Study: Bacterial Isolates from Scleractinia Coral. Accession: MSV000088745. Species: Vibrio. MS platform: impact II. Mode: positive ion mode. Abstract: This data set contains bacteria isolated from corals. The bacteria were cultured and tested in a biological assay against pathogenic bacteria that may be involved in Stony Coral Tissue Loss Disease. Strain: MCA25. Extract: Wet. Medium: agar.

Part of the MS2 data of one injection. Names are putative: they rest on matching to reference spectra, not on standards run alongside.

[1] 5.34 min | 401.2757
Strong (above 50% of base peak): [86.096 [C5H12N+]]
Medium (15-50%): [72.081 [C4H10N+] 185.165 [C10H21N2O+] 189.123 [C8H17N2O3+] 213.160 [C11H21N2O2+]]
Weak (below 15%): [120.081 129.102 [C6H13N2O+] 143.118 [C7H15N2O+] 401.277 [precursor]]
Assignment: C19H37N4O5+; most likely C19H36N4O5 as [M+H]+. No structure assigned. Estimated probability 0.99.

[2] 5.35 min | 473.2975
Strong (above 50% of base peak): [86.096 [C5H12N+]]
Medium (15-50%): [72.081 [C4H10N+] 199.181 [C11H23N2O+] 261.145 [C11H21N2O5+] 473.297 [precursor]]
Weak (below 15%): [116.071 [C5H10NO2+] 129.102 [C6H13N2O+] 162.076 [C6H12NO4+] 185.165 [C10H21N2O+] 227.176 [C12H23N2O2+]]
Assignment: C22H41N4O7+; most likely C22H40N4O7 as [M+H]+. No structure assigned. Estimated probability 0.96.

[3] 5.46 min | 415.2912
Strong (above 50% of base peak): [86.096 [C5H12N+]]
Medium (15-50%): [189.123 [C8H17N2O3+] 199.180 [C11H23N2O+] 227.175 [C12H23N2O2+]]
Weak (below 15%): [70.065 [C4H8N+] 116.071 [C5H10NO2+] 282.182 [C14H24N3O3+] 415.291 [precursor]]
Assignment: C20H39N4O5+; most likely C20H38N4O5 as [M+H]+. No structure assigned. Class: Polypeptides. Estimated probability 0.97.

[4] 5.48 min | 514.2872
Strong (above 50% of base peak): [229.155 [C11H21N2O3+]]
Medium (15-50%): [70.065 [C4H8N+] 86.096 [C5H12N+] 155.082 [C7H11N2O2+] 514.286 [precursor]]
Weak (below 15%): [127.087 [C6H11N2O+] 199.109 [C9H15N2O3+] 286.140 [C12H20N3O5+] 358.198 [C16H28N3O6+]]
Assignment: C23H40N5O8+; most likely C23H39N5O8 as [M+H]+. No structure assigned. Estimated probability 0.92.

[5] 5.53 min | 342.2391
Strong (above 50% of base peak): [70.065 [C4H8N+] 86.096 [C5H12N+] 229.155 [C11H21N2O3+] 342.239 [precursor]]
Medium (15-50%): [185.165 [C10H21N2O+] 213.160 [C11H21N2O2+]]
Weak (below 15%): [72.080 [C4H10N+] 120.081 [C8H10N+]]
Assignment: diprotin A, CCC(C)C(N)C(=O)N1CCCC1C(=O)NC(C(=O)O)C(C)CC or a close isomer (C17H31N3O4, [M+H]+). Estimated probability 0.94.
Candidates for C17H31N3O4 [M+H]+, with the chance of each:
diprotin A, CCC(C)C(N)C(=O)N1CCCC1C(=O)NC(C(=O)O)C(C)CC (0.14)
Leu-Pro-Ile, CCC(C)C(NC(=O)C1CCCN1C(=O)C(N)CC(C)C)C(=O)O (0.04)
Ile-Pro-Leu, CCC(C)C(N)C(=O)N1CCCC1C(=O)NC(CC(C)C)C(=O)O (0.04)
other (0.78)

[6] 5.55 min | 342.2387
Strong (above 50% of base peak): [70.065 [C4H8N+] 229.155 [C11H21N2O3+] 342.239 [precursor]]
Medium (15-50%): [86.096 [C5H12N+] 185.164 211.145 [C11H19N2O2+] 213.161]
Weak (below 15%): [72.081 116.071]
Assignment: Level 2: diprotin A | C17H31N3O4 | [M+H]+ | CC(CC)C(NC(=O)C1CCCN1C(=O)C(N)C(C)CC)C(=O)O No standard was run, so an isomer is possible.

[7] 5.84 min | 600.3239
Strong (above 50% of base peak): [245.114 [C10H17N2O5+]]
Medium (15-50%): [86.096 [C5H12N+] 215.139 [C10H19N2O3+] 243.134 [C11H19N2O4+] 600.323 [precursor]]
Weak (below 15%): [358.199 [C16H28N3O6+]]
Assignment: C27H46N5O10+; most likely C27H45N5O10 as [M+H]+. No structure assigned. Class: Polypeptides. Estimated probability 0.97.

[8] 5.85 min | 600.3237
Strong (above 50% of base peak): [245.113 [C10H17N2O5+]]
Medium (15-50%): [86.096 [C5H12N+] 215.139 [C10H19N2O3+] 243.134 [C11H19N2O4+] 600.324 [precursor]]
Weak (below 15%): [358.197 [C16H28N3O6+]]
Assignment: C27H46N5O10+; most likely C27H45N5O10 as [M+H]+. No structure assigned. Class: Polypeptides. Estimated probability 0.97.

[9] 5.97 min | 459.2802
Strong (above 50% of base peak): [86.096 [C5H12N+]]
Medium (15-50%): [199.181 [C11H23N2O+] 213.160 [C11H21N2O2+] 227.175 [C12H23N2O2+] 233.114 [C9H17N2O5+] 342.191 [C17H28NO6+] 459.280 [precursor]]
Weak (below 15%): [70.065 [C4H8N+] 104.053 120.081 [C8H10N+] 129.103 155.118 183.149 [C10H19N2O+] 185.165 [C10H21N2O+] 229.155 [C11H21N2O3+] 247.129 [C10H19N2O5+] 457.248]
Assignment: C21H39N4O7+; most likely C21H38N4O7 as [M+H]+. No structure assigned. Estimated probability 0.94.

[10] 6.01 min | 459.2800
Strong (above 50% of base peak): [86.096 [C5H12N+]]
Medium (15-50%): [70.065 [C4H8N+] 116.070 [C5H10NO2+] 120.081 [C8H10N+]]
Weak (below 15%): [132.101 155.119 187.108 [C8H15N2O3+] 199.180 [C11H23N2O+] 213.160 [C11H21N2O2+] 227.175 [C12H23N2O2+] 229.154 [C11H21N2O3+] 233.114 [C9H17N2O5+] 247.131 [C10H19N2O5+] 342.197 457.248 459.280 [precursor]]
Assignment: C21H39N4O7+; most likely C21H38N4O7 as [M+H]+. No structure assigned. Estimated probability 0.94.

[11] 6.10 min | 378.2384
Strong (above 50% of base peak): [86.096 [C5H12N+] 185.165 [C10H21N2O+] 213.160 [C11H21N2O2+]]
Medium (15-50%): [72.080 [C4H10N+] 120.081 [C8H10N+]]
Weak (below 15%): [166.086 [C9H12NO2+] 245.132 263.139 [C14H19N2O3+] 279.171 [C15H23N2O3+] 378.237 [precursor]]
Assignment: C20H32N3O4+; most likely C20H31N3O4 as [M+H]+. No structure assigned. Estimated probability 0.99.
Candidates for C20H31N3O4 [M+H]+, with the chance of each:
Ile-Val-Phe, CCC(C)C(N)C(=O)NC(C(=O)NC(Cc1ccccc1)C(=O)O)C(C)C (0.44)
Leu-Val-Phe, CC(C)CC(N)C(=O)NC(C(=O)NC(Cc1ccccc1)C(=O)O)C(C)C (0.04)
Val-Ile-Phe, CCC(C)C(NC(=O)C(N)C(C)C)C(=O)NC(Cc1ccccc1)C(=O)O (0.03)
other (0.49)

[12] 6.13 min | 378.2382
Strong (above 50% of base peak): [86.096 [C5H12N+] 185.165 [C10H21N2O+] 213.160 [C11H21N2O2+]]
Medium (15-50%): [72.080 [C4H10N+] 120.081 [C8H10N+]]
Weak (below 15%): [166.086 [C9H12NO2+] 279.170 [C15H23N2O3+] 378.238 [precursor]]
Assignment: C20H32N3O4+; most likely C20H31N3O4 as [M+H]+. No structure assigned. Estimated probability 0.99.
Candidates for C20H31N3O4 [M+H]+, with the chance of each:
Ile-Val-Phe, CCC(C)C(N)C(=O)NC(C(=O)NC(Cc1ccccc1)C(=O)O)C(C)C (0.44)
Leu-Val-Phe, CC(C)CC(N)C(=O)NC(C(=O)NC(Cc1ccccc1)C(=O)O)C(C)C (0.04)
Val-Ile-Phe, CCC(C)C(NC(=O)C(N)C(C)C)C(=O)NC(Cc1ccccc1)C(=O)O (0.03)
other (0.49)
